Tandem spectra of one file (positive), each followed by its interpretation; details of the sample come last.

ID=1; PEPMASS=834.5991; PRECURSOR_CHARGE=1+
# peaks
m_z:184.073 | i:100 | label:C5H15NO4P+; m_z:125.000 | i:20 | label:C2H6O4P+; m_z:104.107 | i:2; m_z:98.984 | i:3; m_z:86.097 | i:29 | label:C5H12N+; m_z:71.073 | i:3;
m_z:60.081 | i:5 | label:C3H10N+
-> phosphatidylcholine; PC 40:6; C48H84NO8P; [M+H]+. Retention time: 338 s.

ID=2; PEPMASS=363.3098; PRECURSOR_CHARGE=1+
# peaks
m_z:340.027 | i:3; m_z:322.150 | i:17; m_z:299.001 | i:4; m_z:195.122 | i:72 | label:C8H19O5+; m_z:184.073 | i:6; m_z:177.112 | i:4;
m_z:151.096 | i:10 | label:C6H15O4+; m_z:133.086 | i:40; m_z:107.070 | i:10 | label:C4H11O3+; m_z:105.070 | i:10 | label:C8H9+; m_z:99.044 | i:3; m_z:91.055 | i:35 | label:C7H7+;
m_z:89.060 | i:100; m_z:81.070 | i:4; m_z:72.986 | i:3; m_z:71.086 | i:3; m_z:67.054 | i:3; m_z:57.071 | i:4
-> Likely formula C20H42O5 ([M+H]+, ion C20H43O5+). Retention time: 341 s.
Ranked candidates for C20H42O5 [M+H]+: 3,6,9,12-Tetraoxatetracosan-1-ol, CCCCCCCCCCCCOCCOCCOCCOCCO: 0.30; 2-[2-[2-(2-dodecan-2-yloxyethoxy)ethoxy]ethoxy]ethanol, CCCCCCCCCCC(C)OCCOCCOCCOCCO: 0.08; other: 0.62

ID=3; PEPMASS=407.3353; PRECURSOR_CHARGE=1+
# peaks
m_z:402.170 | i:6; m_z:384.098 | i:14; m_z:366.195 | i:7; m_z:264.269 | i:6; m_z:239.149 | i:46 | label:C10H23O6+; m_z:195.123 | i:8 | label:C8H19O5+;
m_z:184.073 | i:15; m_z:177.112 | i:8; m_z:151.096 | i:6 | label:C6H15O4+; m_z:133.086 | i:57; m_z:126.055 | i:3; m_z:125.000 | i:3;
m_z:105.070 | i:6; m_z:91.055 | i:23; m_z:89.060 | i:100; m_z:86.097 | i:9; m_z:71.086 | i:3 | label:C5H11+; m_z:57.070 | i:7 | label:C4H9+
-> Level 3: C22H46O6 | [M+H]+ | Laureth-5 or isomer | CCCCCCCCCCCCOCCOCCOCCOCCOCCO Chain, branch and double-bond positions are not determined. Class: Organic oxygen compounds / Organooxygen compounds. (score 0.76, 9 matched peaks). Retention time: 343 s.

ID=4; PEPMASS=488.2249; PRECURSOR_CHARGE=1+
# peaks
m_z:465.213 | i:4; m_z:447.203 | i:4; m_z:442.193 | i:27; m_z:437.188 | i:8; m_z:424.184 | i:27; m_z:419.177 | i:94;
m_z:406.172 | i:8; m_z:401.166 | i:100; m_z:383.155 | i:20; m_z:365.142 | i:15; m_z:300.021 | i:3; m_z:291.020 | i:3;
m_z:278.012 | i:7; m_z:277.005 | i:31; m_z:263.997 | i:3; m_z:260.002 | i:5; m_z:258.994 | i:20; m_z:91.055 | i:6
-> Unassigned. Retention time: 351 s.

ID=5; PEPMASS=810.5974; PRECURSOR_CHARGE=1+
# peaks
m_z:184.073 | i:100 | label:C5H15NO4P+; m_z:125.000 | i:21 | label:C2H6O4P+; m_z:98.984 | i:4; m_z:86.097 | i:30 | label:C5H12N+; m_z:71.073 | i:4; m_z:60.081 | i:6 | label:C3H10N+
-> Lipid: PC 38:4 (C46H84NO8P, [M+H]+). Retention time: 346 s.

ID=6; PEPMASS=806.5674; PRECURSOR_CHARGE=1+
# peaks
m_z:184.073 | i:100 | label:C5H15NO4P+; m_z:125.000 | i:22 | label:C2H6O4P+; m_z:104.107 | i:2; m_z:98.984 | i:4 | label:H4O4P+; m_z:86.097 | i:32 | label:C5H12N+; m_z:71.073 | i:4;
m_z:60.081 | i:6 | label:C3H10N+
-> phosphatidylcholine; PC 38:6; C46H80NO8P; [M+H]+. Retention time: 342 s.

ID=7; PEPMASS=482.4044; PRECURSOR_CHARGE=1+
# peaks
m_z:459.166 | i:5; m_z:441.134 | i:7; m_z:436.126 | i:7; m_z:418.116 | i:11; m_z:400.107 | i:2; m_z:341.305 | i:8;
m_z:283.174 | i:84 | label:C12H27O7+; m_z:239.149 | i:5 | label:C10H23O6+; m_z:195.122 | i:5 | label:C8H19O5+; m_z:177.112 | i:17; m_z:133.086 | i:50; m_z:130.086 | i:3;
m_z:120.965 | i:2; m_z:118.967 | i:2; m_z:89.060 | i:100; m_z:71.086 | i:3; m_z:57.071 | i:7 | label:C4H9+
-> Likely formula C25H52O7 ([M+NH4]+, ion C25H56NO7+). Likely class: Organooxygen compounds. Retention time: 351 s.
Ranked candidates for C25H52O7 [M+NH4]+: CCCCCCCCCCCCCOCCOCCOCCOCCOCCOCCO: 0.28; CCCCCCCCCCCC(C)OCCOCCOCCOCCOCCOCCO (in silico): 0.06; other: 0.66

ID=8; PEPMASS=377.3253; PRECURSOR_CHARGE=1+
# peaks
m_z:354.177 | i:6; m_z:336.165 | i:61; m_z:331.161 | i:6; m_z:313.151 | i:8; m_z:195.123 | i:41 | label:C8H19O5+; m_z:177.112 | i:4;
m_z:168.999 | i:4; m_z:154.984 | i:6; m_z:151.097 | i:5 | label:C6H15O4+; m_z:133.086 | i:22; m_z:131.086 | i:3; m_z:117.070 | i:3;
m_z:107.070 | i:4 | label:C4H11O3+; m_z:105.070 | i:23 | label:C8H9+; m_z:91.055 | i:100 | label:C7H7+; m_z:89.060 | i:52; m_z:69.070 | i:3; m_z:57.071 | i:4 | label:C4H9+
-> Likely formula C21H44O5 ([M+H]+, ion C21H45O5+). Likely class: Organooxygen compounds. Retention time: 344 s.
Ranked candidates for C21H44O5 [M+H]+: 2-[2-[2-(2-tridecoxyethoxy)ethoxy]ethoxy]ethanol, CCCCCCCCCCCCCOCCOCCOCCOCCO: 0.30; other: 0.70

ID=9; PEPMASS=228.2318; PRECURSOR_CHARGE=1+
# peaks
m_z:228.232 | i:100 | label:precursor; m_z:183.174 | i:1; m_z:109.101 | i:1; m_z:95.086 | i:1 | label:C7H11+; m_z:85.102 | i:2 | label:C6H13+; m_z:83.086 | i:1;
m_z:81.070 | i:1; m_z:74.060 | i:1; m_z:71.086 | i:5 | label:C5H11+; m_z:69.070 | i:1; m_z:67.055 | i:1; m_z:60.045 | i:29 | label:C2H6NO+;
m_z:57.071 | i:11 | label:C4H9+; m_z:55.055 | i:1
-> Ion formula C14H30NO+; adduct and structure open. Retention time: 346 s.

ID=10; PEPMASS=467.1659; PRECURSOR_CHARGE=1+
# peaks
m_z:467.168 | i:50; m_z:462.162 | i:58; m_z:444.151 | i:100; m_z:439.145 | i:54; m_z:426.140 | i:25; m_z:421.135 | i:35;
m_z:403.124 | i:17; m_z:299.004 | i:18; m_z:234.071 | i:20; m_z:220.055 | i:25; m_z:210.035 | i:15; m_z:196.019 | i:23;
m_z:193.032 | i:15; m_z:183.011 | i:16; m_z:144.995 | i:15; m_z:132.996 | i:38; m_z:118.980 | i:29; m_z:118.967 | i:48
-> No confident match or formula. Retention time: 343 s.

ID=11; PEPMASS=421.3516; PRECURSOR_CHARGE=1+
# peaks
m_z:398.110 | i:17; m_z:380.100 | i:3; m_z:239.148 | i:54 | label:C10H23O6+; m_z:195.122 | i:5 | label:C8H19O5+; m_z:177.112 | i:9; m_z:155.010 | i:4;
m_z:151.096 | i:6 | label:C6H15O4+; m_z:133.086 | i:59; m_z:130.086 | i:3; m_z:102.116 | i:4; m_z:98.984 | i:3; m_z:91.055 | i:5 | label:C7H7+;
m_z:89.060 | i:100; m_z:85.089 | i:3; m_z:71.086 | i:3; m_z:69.946 | i:3; m_z:57.071 | i:5 | label:C4H9+
-> Likely formula C23H48O6 ([M+H]+, ion C23H49O6+). Retention time: 344 s.
Ranked candidates for C23H48O6 [M+H]+: 2-[2-[2-[2-(2-tridecoxyethoxy)ethoxy]ethoxy]ethoxy]ethanol, CCCCCCCCCCCCCOCCOCCOCCOCCOCCO: 0.11; CCCCCCCCCCCC(C)OCCOCCOCCOCCOCCO (in silico): 0.04; other: 0.85

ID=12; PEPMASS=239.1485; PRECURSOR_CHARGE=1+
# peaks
m_z:239.148 | i:9 | label:precursor; m_z:221.092 | i:8; m_z:208.060 | i:5; m_z:195.123 | i:3; m_z:180.065 | i:5; m_z:177.112 | i:4;
m_z:164.034 | i:2; m_z:151.096 | i:4; m_z:133.086 | i:41; m_z:130.086 | i:4; m_z:126.019 | i:12; m_z:125.015 | i:11;
m_z:107.070 | i:2; m_z:89.060 | i:100 | label:C4H9O2+; m_z:67.055 | i:2; m_z:57.071 | i:2
-> Ion formula C10H23O6+; adduct and structure open. Likely class: Organooxygen compounds. May be an in-source fragment. Retention time: 346 s.

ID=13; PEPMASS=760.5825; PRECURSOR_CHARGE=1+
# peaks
m_z:185.077 | i:2; m_z:184.073 | i:100 | label:C5H15NO4P+; m_z:125.000 | i:20 | label:C2H6O4P+; m_z:104.107 | i:2; m_z:98.984 | i:3; m_z:86.097 | i:28 | label:C5H12N+;
m_z:71.073 | i:3; m_z:60.081 | i:6 | label:C3H10N+
-> phosphatidylcholine; PC 34:1; C42H82NO8P; [M+H]+. Retention time: 343 s.

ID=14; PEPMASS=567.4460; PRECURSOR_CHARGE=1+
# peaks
m_z:426.329 | i:3; m_z:371.227 | i:10 | label:C16H35O9+; m_z:283.174 | i:2; m_z:184.073 | i:9; m_z:177.112 | i:15; m_z:133.086 | i:53;
m_z:89.060 | i:100 | label:C4H9O2+; m_z:87.044 | i:3; m_z:86.097 | i:2; m_z:57.071 | i:3
-> Likely formula C30H62O9 ([M+H]+, ion C30H63O9+). Retention time: 341 s.
Ranked candidates for C30H62O9 [M+H]+: CCCCCCCCCCCCCCOCCOCCOCCOCCOCCOCCOCCOCCO: 0.30; other: 0.70

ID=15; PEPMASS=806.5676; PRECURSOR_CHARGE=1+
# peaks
m_z:184.073 | i:100 | label:C5H15NO4P+; m_z:125.000 | i:22 | label:C2H6O4P+; m_z:104.107 | i:2; m_z:98.984 | i:4; m_z:86.097 | i:33 | label:C5H12N+; m_z:71.073 | i:4;
m_z:60.081 | i:6 | label:C3H10N+
-> Fragments are those of a phosphatidylcholine. Mass fits PC 38:6, C46H80NO8P, as [M+H]+. Retention time: 352 s.

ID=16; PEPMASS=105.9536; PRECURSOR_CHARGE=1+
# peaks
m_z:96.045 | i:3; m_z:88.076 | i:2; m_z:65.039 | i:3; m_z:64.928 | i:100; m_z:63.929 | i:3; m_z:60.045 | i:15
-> Not annotated. Retention time: 345 s.

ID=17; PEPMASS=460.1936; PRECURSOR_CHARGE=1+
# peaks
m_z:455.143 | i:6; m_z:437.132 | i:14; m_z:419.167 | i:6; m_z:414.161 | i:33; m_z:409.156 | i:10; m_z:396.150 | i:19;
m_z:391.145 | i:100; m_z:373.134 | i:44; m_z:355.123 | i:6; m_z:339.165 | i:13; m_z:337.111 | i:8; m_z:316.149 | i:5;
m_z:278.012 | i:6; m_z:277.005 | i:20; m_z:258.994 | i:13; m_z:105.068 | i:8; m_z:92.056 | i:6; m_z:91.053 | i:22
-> Unassigned. Retention time: 350 s.

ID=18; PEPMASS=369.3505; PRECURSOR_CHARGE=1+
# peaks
m_z:369.350 | i:100 | label:precursor; m_z:161.132 | i:36 | label:C12H17+; m_z:149.132 | i:14 | label:C11H17+; m_z:147.117 | i:49 | label:C11H15+; m_z:135.117 | i:28 | label:C10H15+; m_z:133.101 | i:18;
m_z:123.117 | i:14 | label:C9H15+; m_z:121.101 | i:13 | label:C9H13+; m_z:119.086 | i:22 | label:C9H11+; m_z:109.101 | i:39 | label:C8H13+; m_z:107.086 | i:19 | label:C8H11+; m_z:105.070 | i:24 | label:C8H9+;
m_z:95.086 | i:48 | label:C7H11+; m_z:93.070 | i:20 | label:C7H9+; m_z:83.086 | i:16 | label:C6H11+; m_z:81.070 | i:47 | label:C6H9+; m_z:69.070 | i:20 | label:C5H9+; m_z:67.055 | i:24 | label:C5H7+
-> Ion formula C27H45+; adduct and structure open. Likely class: Steroids and steroid derivatives. Retention time: 349 s.

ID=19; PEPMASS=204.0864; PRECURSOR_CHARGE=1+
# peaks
m_z:204.087 | i:10 | label:precursor; m_z:186.076 | i:6 | label:C8H12NO4+ (H2O lost); m_z:181.015 | i:4; m_z:168.065 | i:11 | label:C8H10NO3+ (2 H2O lost); m_z:144.065 | i:24 | label:C6H10NO3+ (C2H4O2 lost); m_z:138.055 | i:73 | label:C7H8NO2+ (CH6O3 lost);
m_z:127.039 | i:3 | label:C6H7O3+ (C2H7NO2 lost); m_z:126.055 | i:94 | label:C6H8NO2+ (C2H6O3 lost); m_z:109.029 | i:5 | label:C6H5O2+ (C2H9NO3 lost); m_z:105.070 | i:3; m_z:98.060 | i:12 | label:C5H8NO+; m_z:97.029 | i:7 | label:C5H5O2+;
m_z:96.045 | i:18 | label:C5H6NO+; m_z:84.045 | i:100 | label:C4H6NO+; m_z:81.034 | i:3 | label:C5H5O+; m_z:69.034 | i:3 | label:C4H5O+; m_z:61.029 | i:6 | label:C2H5O2+; m_z:60.045 | i:6 | label:C2H6NO+
-> Neutral formula C8H15NO6 ([M+H-H2O]+); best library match N-acetylglucosamine, SMILES CC(O)=NC1C(O)OC(CO)C(O)C1O. The spectrum does not separate it from N-Acetyl-D-Mannosamine (CC(=O)NC(C=O)C(O)C(O)C(O)CO). (Organic oxygen compounds > Organooxygen compounds). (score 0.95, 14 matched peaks). Retention time: 340 s.

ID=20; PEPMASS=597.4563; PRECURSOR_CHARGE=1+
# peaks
m_z:415.251 | i:6; m_z:283.175 | i:2; m_z:264.269 | i:3; m_z:185.076 | i:3; m_z:184.073 | i:17 | label:C9H12O4+•; m_z:177.112 | i:17;
m_z:133.086 | i:63; m_z:125.000 | i:7; m_z:89.060 | i:100 | label:C4H9O2+; m_z:87.045 | i:7 | label:C4H7O2+; m_z:86.097 | i:9; m_z:67.055 | i:2
-> Likely formula C31H64O10 ([M+H]+, ion C31H65O10+). Retention time: 342 s.
Ranked candidates for C31H64O10 [M+H]+: CCCCCCCCCCCCCOCCOCCOCCOCCOCCOCCOCCOCCOCCO: 0.15; other: 0.85

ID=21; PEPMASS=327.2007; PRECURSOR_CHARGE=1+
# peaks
m_z:327.199 | i:8 | label:precursor; m_z:303.995 | i:3; m_z:283.174 | i:2; m_z:183.011 | i:3; m_z:177.112 | i:12; m_z:133.086 | i:49;
m_z:130.086 | i:2; m_z:89.060 | i:100 | label:C4H9O2+; m_z:87.044 | i:3
-> Ion formula C14H31O8+; adduct and structure open. Likely class: Organooxygen compounds. Retention time: 351 s.

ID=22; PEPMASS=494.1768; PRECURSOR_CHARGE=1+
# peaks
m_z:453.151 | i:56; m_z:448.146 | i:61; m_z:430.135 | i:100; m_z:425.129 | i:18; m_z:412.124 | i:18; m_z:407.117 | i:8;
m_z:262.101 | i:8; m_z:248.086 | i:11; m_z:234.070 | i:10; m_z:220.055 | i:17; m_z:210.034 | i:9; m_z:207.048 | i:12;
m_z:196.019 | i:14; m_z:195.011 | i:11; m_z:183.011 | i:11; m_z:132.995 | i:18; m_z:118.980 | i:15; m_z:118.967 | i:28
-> Unassigned. Retention time: 350 s.

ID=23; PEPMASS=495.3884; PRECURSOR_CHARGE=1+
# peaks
m_z:454.154 | i:26; m_z:453.151 | i:5; m_z:449.149 | i:27; m_z:448.144 | i:6; m_z:431.138 | i:43; m_z:430.136 | i:10;
m_z:426.130 | i:9; m_z:413.126 | i:8; m_z:327.201 | i:20 | label:C14H31O8+; m_z:221.059 | i:7; m_z:220.053 | i:6; m_z:196.018 | i:7;
m_z:177.112 | i:18; m_z:133.086 | i:67; m_z:132.995 | i:9; m_z:118.980 | i:6; m_z:118.967 | i:11; m_z:89.060 | i:100 | label:C4H9O2+
-> Likely formula C26H54O8 ([M+H]+, ion C26H55O8+). Likely class: Organooxygen compounds. Retention time: 349 s.
Ranked candidates for C26H54O8 [M+H]+: Dodecylheptaglycol, CCCCCCCCCCCCOCCOCCOCCOCCOCCOCCOCCO: 0.41; CCCCCCCCCCCCOOCCOCCOCCOCCOCCOCCOCC: 0.04; other: 0.55

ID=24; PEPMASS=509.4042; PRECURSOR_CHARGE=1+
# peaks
m_z:468.169 | i:9; m_z:463.165 | i:10; m_z:462.159 | i:2; m_z:445.153 | i:15; m_z:444.151 | i:3; m_z:440.149 | i:4;
m_z:427.141 | i:4; m_z:422.136 | i:3; m_z:327.201 | i:18 | label:C14H31O8+; m_z:221.059 | i:3; m_z:177.112 | i:16; m_z:133.086 | i:66;
m_z:132.996 | i:5; m_z:130.087 | i:2; m_z:118.980 | i:4; m_z:118.967 | i:5; m_z:89.060 | i:100; m_z:87.045 | i:4
-> Likely formula C27H56O8 ([M+H]+, ion C27H57O8+). Likely class: Organooxygen compounds. Retention time: 352 s.
Ranked candidates for C27H56O8 [M+H]+: CCCCCCCCCCCCCOCCOCCOCCOCCOCCOCCOCCO: 0.17; CCCCCCCCCCCC(C)OCCOCCOCCOCCOCCOCCOCCO (in silico): 0.08; CC(C)CCCCCCCCCCOCCOCCOCCOCCOCCOCCOCCO: 0.04; other: 0.71

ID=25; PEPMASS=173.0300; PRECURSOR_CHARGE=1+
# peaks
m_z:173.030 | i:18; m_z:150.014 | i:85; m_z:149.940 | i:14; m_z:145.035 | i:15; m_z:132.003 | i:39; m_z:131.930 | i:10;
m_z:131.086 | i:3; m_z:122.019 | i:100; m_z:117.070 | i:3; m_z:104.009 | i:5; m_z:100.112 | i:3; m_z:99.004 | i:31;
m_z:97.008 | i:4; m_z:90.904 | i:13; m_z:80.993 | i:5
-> Unassigned. Retention time: 352 s.

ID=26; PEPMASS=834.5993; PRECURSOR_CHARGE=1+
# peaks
m_z:184.073 | i:100 | label:C5H15NO4P+; m_z:125.000 | i:22 | label:C2H6O4P+; m_z:98.984 | i:4; m_z:86.097 | i:31 | label:C5H12N+; m_z:71.073 | i:3; m_z:60.081 | i:6 | label:C3H10N+
-> Level 3: PC 40:6 | C48H84NO8P | [M+H]+. Retention time: 349 s.

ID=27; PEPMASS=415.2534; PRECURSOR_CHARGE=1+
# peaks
m_z:184.074 | i:7; m_z:177.112 | i:12; m_z:133.086 | i:54; m_z:130.086 | i:5; m_z:89.060 | i:100 | label:C4H9O2+; m_z:87.044 | i:8 | label:C4H7O2+
-> [M+H]+ of C18H38O10. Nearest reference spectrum Nonaethylene glycol, OCCOCCOCCOCCOCCOCCOCCOCCOCCO; the fit is partial, so an isomer is as likely. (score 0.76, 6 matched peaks). Retention time: 340 s.

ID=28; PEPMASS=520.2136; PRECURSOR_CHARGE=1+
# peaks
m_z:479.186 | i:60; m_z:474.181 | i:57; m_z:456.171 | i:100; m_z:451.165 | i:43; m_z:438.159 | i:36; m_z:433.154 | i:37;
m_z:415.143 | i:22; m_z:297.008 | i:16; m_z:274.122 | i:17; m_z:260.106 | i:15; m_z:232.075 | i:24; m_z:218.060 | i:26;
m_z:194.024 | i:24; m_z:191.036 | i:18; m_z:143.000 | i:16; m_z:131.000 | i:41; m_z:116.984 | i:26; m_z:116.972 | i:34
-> Unassigned. Retention time: 347 s.

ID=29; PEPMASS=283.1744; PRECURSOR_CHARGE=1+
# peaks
m_z:283.175 | i:9 | label:precursor; m_z:239.149 | i:2 | label:C10H23O6+ (C2H4O lost); m_z:177.112 | i:11; m_z:133.086 | i:42; m_z:130.086 | i:5; m_z:107.071 | i:2;
m_z:89.060 | i:100 | label:C4H9O2+ from *CCOCCO; m_z:69.070 | i:3; m_z:57.070 | i:2
-> [M+H]+ of Hexaethylene glycol (C12H26O7); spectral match. OCCOCCOCCOCCOCCOCCO. Compound class: Organic oxygen compounds > Organooxygen compounds. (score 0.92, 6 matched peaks). Retention time: 341 s.

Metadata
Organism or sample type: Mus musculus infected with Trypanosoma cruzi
Mass spectrometer: q-exactive plus
Sample metadata: health: chronic Chagas disease; material: left ventricle, outer wall; treatment: Trypanosoma cruzi infection
Title: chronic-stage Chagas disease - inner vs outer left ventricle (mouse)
Tags: Chagas disease, chronic-stage, mouse model, chemical cartography, left ventricle, spatial mapping
Repository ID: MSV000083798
